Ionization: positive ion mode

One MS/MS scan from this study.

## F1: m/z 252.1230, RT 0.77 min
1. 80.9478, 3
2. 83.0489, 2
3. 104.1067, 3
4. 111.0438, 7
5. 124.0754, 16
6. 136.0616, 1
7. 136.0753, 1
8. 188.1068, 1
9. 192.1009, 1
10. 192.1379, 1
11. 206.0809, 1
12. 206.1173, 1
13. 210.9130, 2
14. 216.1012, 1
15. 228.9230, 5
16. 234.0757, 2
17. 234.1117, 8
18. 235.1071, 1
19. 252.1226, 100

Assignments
F1 (252.1230): Tentative composition C13H18NO4+.
Peaks:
- 83.0489: C5H7O+ (loss of C8H11NO3)
- 104.1067: C5H14NO+ (loss of C8H4O3)
- 111.0438: C6H7O2+ (loss of C7H11NO2)
- 124.0754: C7H10NO+ (loss of C6H8O3)
- 136.0753: C8H10NO+ (loss of C5H8O3)
- 188.1068: C12H14NO+ (loss of CH2O2 + H2O)
- 192.1009: C11H14NO2+ (loss of C2H4O2)
- 206.0809: C11H12NO3+ (loss of C2H6O)
- 206.1173: C12H16NO2+ (loss of CH2O2)
- 216.1012: C13H14NO2+ (loss of 2 H2O)
- 234.1117: C13H16NO3+ (loss of H2O)
- 252.1226: precursor
